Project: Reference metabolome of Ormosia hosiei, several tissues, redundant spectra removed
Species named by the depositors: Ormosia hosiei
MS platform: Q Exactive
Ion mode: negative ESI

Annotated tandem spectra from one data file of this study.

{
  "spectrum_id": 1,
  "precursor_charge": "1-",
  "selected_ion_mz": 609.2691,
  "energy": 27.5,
  "peaks": [[59.0127, 5], [61.9871, 2], [71.0127, 3], [71.0491, 2], [78.9579, 60], [96.9686, 12], [125.0236, 5, "C6H5O3-"], [135.0442, 2], [152.9952, 83, "C3H6O5P-"], [171.0060, 4, "C3H8O6P-"], [223.0011, 9, "C6H8O7P-"], [223.1693, 2], [235.1703, 10, "C15H23O2-"], [241.0122, 23, "C6H10O8P-"], [275.2026, 7, "C18H27O2-"], [293.2128, 11, "C18H29O3-"], [315.0498, 12, "C9H16O10P-"], [609.2694, 100, "C27H46O13P- precursor"]]
}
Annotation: The ion is C27H46O13P-. Likely class: Glycerophospholipids.

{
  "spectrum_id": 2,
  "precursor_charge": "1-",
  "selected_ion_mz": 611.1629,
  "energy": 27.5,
  "peaks": [[59.0127, 42], [107.0131, 6], [123.0081, 6], [125.0237, 38, "C6H5O3-"], [135.0445, 30, "C8H7O2-"], [139.0030, 10], [146.0370, 7, "C9H6O2-•"], [151.0032, 26], [151.0394, 21, "C8H7O3-"], [166.9982, 25], [177.0190, 50, "C9H5O4-"], [179.0710, 28, "C10H11O3-"], [285.0411, 8, "C15H9O6-"], [389.1618, 7, "C21H25O7-"], [459.1146, 8, "C19H23O13- (loss of C8H8O3)"], [475.1102, 27, "C19H23O14- (loss of C8H8O2)"], [593.1528, 15, "C27H29O15- (loss of H2O)"], [611.1619, 100, "C27H31O16- precursor"]]
}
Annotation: C27H31O16-; most likely C27H32O16 as [M-H]-. No structure assigned.

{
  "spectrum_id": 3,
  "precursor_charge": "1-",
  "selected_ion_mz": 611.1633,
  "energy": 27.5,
  "peaks": [[59.0126, 5], [65.0021, 12], [71.0127, 4], [83.0128, 5], [107.0130, 21], [125.0237, 9, "C6H5O3-"], [135.0445, 56, "C8H7O2-"], [151.0031, 100], [152.0067, 4], [169.0139, 4], [175.0032, 4], [190.0267, 6], [205.0506, 6, "C11H9O4-"], [284.0332, 7], [287.0569, 9, "C15H11O6-"], [299.0567, 15, "C16H11O6-"], [475.1100, 12, "C19H23O14- (loss of C8H8O2)"], [611.1637, 64, "C27H31O16- precursor"]]
}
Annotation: C27H31O16-; most likely C27H32O16 as [M-H]-. No structure assigned. Likely class: Flavonoids.
Chance of each structure for C27H32O16 [M-H]-: eriodictoyl-7-O-sophoroside, O=C1CC(c2ccc(O)c(O)c2)Oc2cc(OC3OC(CO)C(O)C(O)C3OC3OC(CO)C(O)C(O)C3O)cc(O)c21: 5% | O=C1CC(c2ccc(O)c(OC3OC(CO)C(O)C(O)C3O)c2)Oc2cc(OC3OC(CO)C(O)C(O)C3O)cc(O)c21 (in silico): 5% | O=C1CC(c2ccc(OC3OC(CO)C(O)C(O)C3O)c(O)c2)Oc2cc(OC3OC(CO)C(O)C(O)C3O)cc(O)c21: 4% | none of these: 86%

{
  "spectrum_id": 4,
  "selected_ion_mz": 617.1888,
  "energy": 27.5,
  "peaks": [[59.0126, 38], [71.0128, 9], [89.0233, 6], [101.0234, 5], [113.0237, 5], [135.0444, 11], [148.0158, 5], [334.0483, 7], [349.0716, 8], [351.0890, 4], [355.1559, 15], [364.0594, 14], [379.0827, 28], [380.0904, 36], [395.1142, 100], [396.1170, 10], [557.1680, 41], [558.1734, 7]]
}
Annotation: Unknown.

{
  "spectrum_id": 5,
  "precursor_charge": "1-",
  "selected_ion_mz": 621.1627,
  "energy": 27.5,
  "peaks": [[59.0126, 3], [116.9277, 3], [175.0032, 3], [190.0267, 7], [205.0505, 5, "C11H9O4-"], [253.0509, 100, "C15H9O4-"], [254.0543, 8], [339.1245, 2], [367.1040, 7, "C17H19O9-"]]
}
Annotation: C32H29O13-; most likely C32H30O13 as [M-H]-. No structure assigned. Likely class: Isoflavonoids.

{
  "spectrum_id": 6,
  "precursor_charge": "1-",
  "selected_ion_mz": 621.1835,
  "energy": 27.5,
  "peaks": [[63.0229, 2], [65.0021, 18], [83.0127, 9], [93.0335, 7], [107.0129, 28], [119.0494, 51, "C8H7O-"], [125.0236, 6, "C6H5O3-"], [145.0288, 5, "C9H5O2-"], [151.0031, 100], [165.0188, 4, "C8H5O4-"], [177.0189, 7, "C9H5O4-"], [185.0603, 3], [187.0396, 4, "C11H7O3-"], [227.0715, 4], [271.0617, 43, "C15H11O5-"], [272.0651, 3], [501.1264, 18, "C21H25O14- (loss of C8H8O)"], [621.1837, 65, "C29H33O15- precursor"]]
}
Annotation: C29H33O15-; most likely C29H34O15 as [M-H]-. No structure assigned. Likely class: Flavonoids.

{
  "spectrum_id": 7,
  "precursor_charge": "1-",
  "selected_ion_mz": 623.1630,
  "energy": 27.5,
  "peaks": [[71.0127, 7], [108.0208, 49, "C6H4O2-•"], [109.0290, 11, "C6H5O2-"], [125.0237, 6, "C6H5O3-"], [134.0367, 26, "C8H6O2-•"], [135.0447, 11, "C8H7O2-"], [151.0031, 5], [152.0109, 100, "C7H4O4-•"], [161.0242, 6, "C9H5O3-"], [163.0393, 6, "C9H7O3-"], [179.0345, 7, "C9H7O4-"], [189.0190, 11], [193.0504, 10, "C10H9O4-"], [269.0459, 18, "C15H9O5-"], [296.0336, 7], [429.1049, 11, "C18H21O12- (loss of C10H10O4)"], [447.1157, 28, "C18H23O13- (loss of C10H8O3)"], [623.1633, 85, "C28H31O16- precursor"]]
}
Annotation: C28H31O16-; most likely C28H32O16 as [M-H]-. No structure assigned.

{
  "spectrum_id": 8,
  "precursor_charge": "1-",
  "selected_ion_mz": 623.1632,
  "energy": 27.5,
  "peaks": [[59.0126, 6], [71.0127, 4], [101.0235, 4], [108.0208, 49, "C6H4O2-•"], [109.0291, 11, "C6H5O2-"], [134.0367, 23, "C8H6O2-•"], [135.0448, 8, "C8H7O2-"], [152.0110, 100, "C7H4O4-•"], [153.0177, 5], [163.0397, 5, "C9H7O3-"], [179.0352, 7, "C9H7O4-"], [189.0194, 4], [193.0505, 9, "C10H9O4-"], [207.1026, 4, "C12H15O3-"], [225.1134, 6, "C12H17O4-"], [429.1039, 11, "C18H21O12- (loss of C10H10O4)"], [447.1153, 28, "C18H23O13- (loss of C10H8O3)"], [623.1628, 88, "C28H31O16- precursor"]]
}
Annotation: C28H31O16-; most likely C28H32O16 as [M-H]-. No structure assigned.

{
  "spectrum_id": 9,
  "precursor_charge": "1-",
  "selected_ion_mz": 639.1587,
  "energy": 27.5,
  "peaks": [[59.0126, 10], [61.9872, 7], [95.0130, 4], [123.0080, 14], [124.0159, 36, "C6H4O3-•"], [125.0237, 28, "C6H5O3-"], [134.0367, 14, "C8H6O2-•"], [149.9952, 50], [151.0032, 4], [165.0190, 5, "C8H5O4-"], [168.0059, 100, "C7H4O5-•"], [169.0130, 9], [193.0501, 6, "C10H9O4-"], [195.0661, 4, "C10H11O4-"], [287.0568, 25, "C15H11O6-"], [387.1471, 10], [447.1672, 5, "C23H27O9- (loss of C5H4O8)"], [639.1569, 88, "C28H31O17- precursor"]]
}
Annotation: C28H31O17-; most likely C28H32O17 as [M-H]-. No structure assigned.

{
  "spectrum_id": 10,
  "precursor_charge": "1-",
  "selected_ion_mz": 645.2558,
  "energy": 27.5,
  "peaks": [[59.0126, 4], [71.0127, 5], [73.0284, 3], [85.0283, 3], [101.0234, 4], [113.0237, 3], [147.0445, 3], [155.0861, 2], [185.0968, 5, "C13H13O-"], [202.0997, 33, "C13H14O2-•"], [203.1026, 2], [217.1234, 8, "C14H17O2-"], [227.0716, 2], [228.0792, 8], [243.1029, 14, "C15H15O3-"], [261.1135, 100, "C15H17O4-"], [262.1169, 6], [645.2572, 7, "C33H41O13- precursor"]]
}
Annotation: The ion is C33H41O13-.

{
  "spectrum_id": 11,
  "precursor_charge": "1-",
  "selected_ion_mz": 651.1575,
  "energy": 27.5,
  "peaks": [[59.0126, 4], [65.0021, 12], [83.0128, 8], [93.0335, 6], [107.0130, 21], [119.0495, 43, "C8H7O-"], [125.0237, 6, "C6H5O3-"], [145.0289, 5, "C9H5O2-"], [151.0031, 100], [152.0063, 4], [165.0187, 4], [169.0140, 3], [177.0190, 8, "C9H5O4-"], [271.0618, 66, "C15H11O5-"], [272.0652, 5], [459.1164, 11, "C19H23O13- (loss of C10H8O4)"], [579.1731, 95, "C27H31O14- (loss of C2O3)"], [580.1761, 15]]
}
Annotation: C29H31O17-; most likely C29H32O17 as [M-H]-. No structure assigned. Likely class: Flavonoids.

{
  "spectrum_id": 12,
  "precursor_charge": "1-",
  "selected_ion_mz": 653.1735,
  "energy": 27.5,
  "peaks": [[71.0127, 7], [72.9920, 74], [108.0208, 68], [109.0288, 28, "C6H5O2-"], [125.0235, 6], [151.0030, 12], [152.0109, 79, "C7H4O4-•"], [153.0188, 37, "C7H5O4-"], [177.0189, 35, "C9H5O4-"], [269.0458, 12, "C15H9O5-"], [315.0727, 100, "C13H15O9-"], [316.0753, 6], [339.0726, 50, "C15H15O9-"], [383.0628, 45, "C16H15O11-"], [401.0732, 21, "C16H17O12-"], [577.1595, 6], [579.1725, 18, "C27H31O14- (loss of C2H2O3)"], [653.1728, 10, "C29H33O17- precursor"]]
}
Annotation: C29H33O17-; most likely C29H34O17 as [M-H]-. No structure assigned.

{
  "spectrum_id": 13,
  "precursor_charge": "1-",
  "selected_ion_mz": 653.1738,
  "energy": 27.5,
  "peaks": [[71.0127, 4], [85.0284, 3], [108.0208, 54, "C6H4O2-•"], [109.0290, 12, "C6H5O2-"], [121.0286, 4], [149.0238, 19, "C8H5O3-"], [150.0318, 5], [152.0109, 100, "C7H4O4-•"], [153.0183, 5], [163.0394, 4, "C9H7O3-"], [164.0473, 12, "C9H8O3-•"], [191.0347, 3], [209.0455, 9, "C10H9O5-"], [223.0611, 7, "C11H11O5-"], [429.1048, 12, "C18H21O12-"], [447.1155, 29, "C18H23O13-"], [448.1180, 3], [653.1736, 73, "C29H33O17- precursor"]]
}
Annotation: C29H33O17-; most likely C29H34O17 as [M-H]-. No structure assigned.
Chance of each structure for C29H34O17 [M-H]-: COc1cc(C=CC(=O)OCC2(O)COC(OC3C(Oc4ccc(O)c(C(=O)O)c4)OC(CO)C(O)C3O)C2O)cc(OC)c1O (in silico): 15% | none of these: 85%

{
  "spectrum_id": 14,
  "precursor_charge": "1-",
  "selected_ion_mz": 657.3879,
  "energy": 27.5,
  "peaks": [[59.0126, 11], [61.9872, 11], [71.0127, 5], [101.0235, 4], [125.0236, 4, "C6H5O3-"], [136.0523, 32, "C8H8O2-•"], [137.0604, 9, "C8H9O2-"], [149.0602, 9, "C9H9O2-"], [150.0682, 6], [164.0835, 4], [165.0553, 11, "C9H9O3-"], [165.0916, 39, "C10H13O2-"], [329.2339, 27, "C18H33O5-"], [477.3244, 10, "C28H45O6- (loss of C6H12O6)"], [494.3253, 4], [495.3339, 74, "C28H47O7- (loss of C6H10O5)"], [496.3371, 11], [657.3878, 100, "C34H57O12- precursor"]]
}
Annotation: The ion is C34H57O12-.

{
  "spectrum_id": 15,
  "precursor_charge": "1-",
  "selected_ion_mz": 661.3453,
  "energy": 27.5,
  "peaks": [[59.0126, 45], [71.0127, 43], [85.0284, 9], [87.0077, 11], [89.0234, 35], [101.0235, 36], [113.0236, 19, "C5H5O3-"], [119.0342, 12, "C4H7O4-"], [125.0237, 16, "C6H5O3-"], [143.0343, 7, "C6H7O4-"], [161.0450, 8, "C6H9O5-"], [179.0557, 8, "C6H11O6-"], [235.0825, 17, "C9H15O7-"], [263.2021, 98, "C17H27O2-"], [264.2055, 8], [397.1359, 100, "C15H25O12-"], [398.1389, 7], [415.1465, 39, "C15H27O13-"]]
}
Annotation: The ion is C32H53O14-.

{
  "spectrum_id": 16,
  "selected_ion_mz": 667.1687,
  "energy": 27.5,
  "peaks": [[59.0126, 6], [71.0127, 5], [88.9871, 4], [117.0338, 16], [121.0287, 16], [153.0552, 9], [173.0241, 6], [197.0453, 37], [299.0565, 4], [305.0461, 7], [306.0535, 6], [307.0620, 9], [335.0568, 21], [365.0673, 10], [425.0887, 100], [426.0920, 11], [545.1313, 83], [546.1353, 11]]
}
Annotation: No confident match or formula.

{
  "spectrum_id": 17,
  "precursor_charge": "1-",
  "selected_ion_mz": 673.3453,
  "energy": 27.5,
  "peaks": [[59.0126, 10], [61.9872, 9], [71.0127, 8], [89.0234, 3], [101.0233, 5], [165.1280, 13, "C11H17O-"], [183.1387, 100, "C11H19O2-"], [184.1421, 5], [209.1180, 4, "C12H17O3-"], [211.1336, 3], [227.1295, 7, "C12H19O4-"], [410.1372, 4], [425.1609, 7], [463.2192, 3], [511.2917, 7, "C27H43O9- (loss of C6H10O5)"], [629.3575, 4], [655.3337, 4], [673.3455, 65, "C33H53O14- precursor"]]
}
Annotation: C33H53O14-; most likely C33H54O14 as [M-H]-. No structure assigned.

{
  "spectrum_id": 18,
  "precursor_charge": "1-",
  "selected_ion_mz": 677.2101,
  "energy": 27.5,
  "peaks": [[59.0126, 3], [71.0127, 2], [96.9590, 3], [188.0109, 3], [297.0413, 4, "C16H9O6-"], [298.0482, 2], [309.0411, 35, "C17H9O6-"], [310.0451, 3], [330.0400, 2], [352.0959, 27, "C20H16O6-•"], [353.1036, 100, "C20H17O6-"], [354.1074, 10], [515.1569, 68, "C26H27O11- (loss of C6H10O5)"], [516.1605, 10], [587.1758, 4], [677.2094, 7, "C32H37O16- precursor"]]
}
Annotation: C32H37O16-; most likely C32H38O16 as [M-H]-. No structure assigned.

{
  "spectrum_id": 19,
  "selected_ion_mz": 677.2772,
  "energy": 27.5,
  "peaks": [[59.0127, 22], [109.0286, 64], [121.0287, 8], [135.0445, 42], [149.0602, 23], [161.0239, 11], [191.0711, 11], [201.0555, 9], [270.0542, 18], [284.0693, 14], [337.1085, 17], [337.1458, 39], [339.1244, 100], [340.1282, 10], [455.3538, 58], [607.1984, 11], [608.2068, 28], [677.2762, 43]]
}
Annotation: Unknown.

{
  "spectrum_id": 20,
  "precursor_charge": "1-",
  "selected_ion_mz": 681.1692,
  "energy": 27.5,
  "peaks": [[59.0126, 12], [107.0129, 12], [125.0236, 31], [151.0031, 39], [161.0239, 23], [189.0190, 40], [266.0226, 16], [295.0253, 79], [296.0306, 16], [322.0124, 33], [323.0202, 100], [324.0258, 22], [354.0388, 32], [459.1156, 23], [477.1255, 19], [631.1313, 26, "C25H26F3N4O10S- (loss of CH6O2)"], [663.1576, 58, "C26H30F3N4O11S- (loss of H2O)"], [681.1676, 91, "C26H32F3N4O12S- precursor"]]
}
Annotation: C26H32F3N4O12S- fits the precursor and fragments; [M-H]- of C26H33F3N4O12S. Structure not assigned.

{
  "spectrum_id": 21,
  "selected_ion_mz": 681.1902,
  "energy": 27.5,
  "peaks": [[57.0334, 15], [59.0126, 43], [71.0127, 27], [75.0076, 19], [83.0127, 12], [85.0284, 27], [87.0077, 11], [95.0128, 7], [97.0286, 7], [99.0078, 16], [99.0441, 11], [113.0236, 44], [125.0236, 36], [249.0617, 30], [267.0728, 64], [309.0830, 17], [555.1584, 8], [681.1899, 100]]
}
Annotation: Not annotated.

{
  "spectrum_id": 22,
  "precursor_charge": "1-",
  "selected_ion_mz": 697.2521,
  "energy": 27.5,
  "peaks": [[59.0126, 17], [61.9872, 10], [71.0127, 11], [108.0207, 11], [136.0160, 23, "C7H4O3-•"], [145.0289, 11, "C9H5O2-"], [151.0395, 27, "C8H7O3-"], [152.0109, 14, "C7H4O4-•"], [163.0397, 9, "C9H7O3-"], [269.0466, 8, "C15H9O5-"], [281.0468, 9, "C16H9O5-"], [296.0695, 9], [475.1831, 8, "C21H31O12-"], [505.1880, 60, "C29H29O8- (loss of C7H12O6)"], [506.1916, 10], [517.1877, 100, "C30H29O8- (loss of C6H12O6)"], [518.1919, 17], [535.1991, 20, "C30H31O9- (loss of C6H10O5)"]]
}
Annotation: C36H41O14-; most likely C36H42O14 as [M-H]-. No structure assigned.
Chance of each structure for C36H42O14 [M-H]-: COc1cc(C2Oc3c(OC)cc(C4OCC5C(c6ccc(OC7OC(CO)C(O)C(O)C7O)c(OC)c6)OCC45)cc3C2CO)ccc1O (in silico): 11% | COc1cc(C2Oc3c(OC)cc(C4OCC5C(c6ccc(O)c(OC)c6)OCC45)cc3C2COC2OC(CO)C(O)C(O)C2O)ccc1O (in silico): 3% | none of these: 86%

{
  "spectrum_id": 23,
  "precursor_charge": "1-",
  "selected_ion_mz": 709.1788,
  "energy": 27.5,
  "peaks": [[117.0337, 16, "C8H5O-"], [119.0494, 7, "C8H7O-"], [163.0395, 3], [173.0240, 8], [215.0349, 5, "C12H7O4-"], [217.0142, 4], [305.0459, 5], [306.0533, 5], [307.0616, 9, "C18H11O5-"], [335.0569, 33, "C19H11O6-"], [336.0593, 4], [365.0672, 8, "C20H13O7-"], [425.0887, 61, "C22H17O9-"], [426.0930, 8], [455.0994, 11, "C23H19O10-"], [545.1313, 100, "C26H25O13- (loss of C9H8O3)"], [546.1348, 14], [563.1417, 10, "C26H27O14- (loss of C9H6O2)"]]
}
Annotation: C35H33O16-; most likely C35H34O16 as [M-H]-. No structure assigned. Likely class: Flavonoids.

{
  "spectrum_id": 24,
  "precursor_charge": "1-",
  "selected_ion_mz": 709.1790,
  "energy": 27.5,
  "peaks": [[59.0126, 4], [117.0337, 20, "C8H5O-"], [119.0495, 8, "C8H7O-"], [145.0289, 15, "C9H5O2-"], [163.0397, 6, "C9H7O3-"], [173.0239, 7], [215.0351, 5, "C12H7O4-"], [305.0459, 7], [306.0533, 5], [307.0617, 8, "C18H11O5-"], [335.0569, 36, "C19H11O6-"], [365.0678, 7, "C20H13O7-"], [425.0887, 50, "C22H17O9-"], [426.0922, 5], [455.0993, 17, "C23H19O10-"], [545.1313, 100, "C26H25O13- (loss of C9H8O3)"], [546.1349, 12], [563.1425, 9, "C26H27O14- (loss of C9H6O2)"]]
}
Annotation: C35H33O16-; most likely C35H34O16 as [M-H]-. No structure assigned. Likely class: Flavonoids.

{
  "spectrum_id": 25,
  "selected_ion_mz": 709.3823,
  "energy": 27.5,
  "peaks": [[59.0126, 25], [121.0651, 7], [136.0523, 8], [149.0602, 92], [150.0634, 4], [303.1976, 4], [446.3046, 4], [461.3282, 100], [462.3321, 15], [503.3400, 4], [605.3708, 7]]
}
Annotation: Unknown.

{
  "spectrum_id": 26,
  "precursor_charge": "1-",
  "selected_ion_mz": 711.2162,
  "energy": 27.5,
  "peaks": [[59.0126, 7], [65.0021, 16], [71.0127, 5], [83.0128, 11], [89.0234, 4], [93.0337, 5, "C6H5O-"], [107.0129, 25], [119.0495, 36, "C8H7O-"], [125.0236, 9, "C6H5O3-"], [145.0290, 5, "C9H5O2-"], [151.0031, 90], [165.0191, 5, "C8H5O4-"], [177.0188, 7, "C9H5O4-"], [271.0618, 44, "C15H11O5-"], [272.0647, 4], [579.1746, 4, "C27H31O14- (loss of C5H8O4)"], [591.1589, 9, "C24H31O17- (loss of C8H8O)"], [711.2149, 100, "C32H39O18- precursor"]]
}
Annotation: C32H39O18-; most likely C32H40O18 as [M-H]-. No structure assigned. Likely class: Flavonoids.

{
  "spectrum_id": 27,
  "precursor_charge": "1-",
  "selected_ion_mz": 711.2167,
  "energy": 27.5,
  "peaks": [[59.0127, 4], [65.0021, 17], [71.0127, 4], [83.0128, 11], [93.0336, 6], [107.0130, 26], [119.0495, 43, "C8H7O-"], [125.0237, 14, "C6H5O3-"], [145.0289, 5, "C9H5O2-"], [151.0031, 100], [165.0187, 5, "C8H5O4-"], [169.0140, 4], [177.0189, 9, "C9H5O4-"], [253.0513, 5, "C15H9O4-"], [271.0618, 70, "C15H11O5-"], [272.0649, 5], [591.1577, 9, "C24H31O17- (loss of C8H8O)"], [711.2156, 90, "C32H39O18- precursor"]]
}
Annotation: C32H39O18-; most likely C32H40O18 as [M-H]-. No structure assigned. Likely class: Flavonoids.

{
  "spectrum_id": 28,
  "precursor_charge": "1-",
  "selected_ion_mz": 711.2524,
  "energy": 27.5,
  "peaks": [[61.9872, 16], [71.0127, 8], [101.0235, 5, "C4H5O3-"], [108.0208, 42, "C6H4O2-•"], [109.0290, 9, "C6H5O2-"], [136.0159, 18, "C7H4O3-•"], [151.0395, 38, "C8H7O3-"], [152.0109, 86, "C7H4O4-•"], [163.0397, 6, "C9H7O3-"], [166.0268, 19, "C8H6O4-•"], [181.0504, 32, "C9H9O4-"], [357.0988, 6, "C19H17O7-"], [372.1214, 8], [387.1459, 100, "C21H23O7-"], [388.1499, 9], [429.1049, 13, "C18H21O12-"], [447.1155, 19, "C18H23O13-"], [711.2524, 100, "C33H43O17- precursor"]]
}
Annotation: The ion is C33H43O17-. Likely class: Lignan glycosides.

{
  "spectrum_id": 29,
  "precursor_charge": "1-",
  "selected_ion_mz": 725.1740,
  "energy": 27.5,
  "peaks": [[117.0338, 19, "C8H5O-"], [135.0445, 59, "C8H7O2-"], [137.0237, 10, "C7H5O3-"], [161.0238, 11, "C9H5O3-"], [179.0346, 37, "C9H7O4-"], [297.0771, 10, "C17H13O5-"], [335.0568, 42, "C19H11O6-"], [353.0673, 30, "C19H13O7-"], [365.0671, 11, "C20H13O7-"], [383.0777, 20, "C20H15O8-"], [425.0886, 51, "C22H17O9-"], [443.0992, 18, "C22H19O10-"], [455.0992, 31, "C23H19O10-"], [473.1099, 23, "C23H21O11-"], [545.1312, 81, "C26H25O13- (loss of C9H8O4)"], [546.1350, 13], [563.1415, 100, "C26H27O14- (loss of C9H6O3)"], [564.1459, 14]]
}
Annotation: C35H33O17-; most likely C35H34O17 as [M-H]-. No structure assigned.
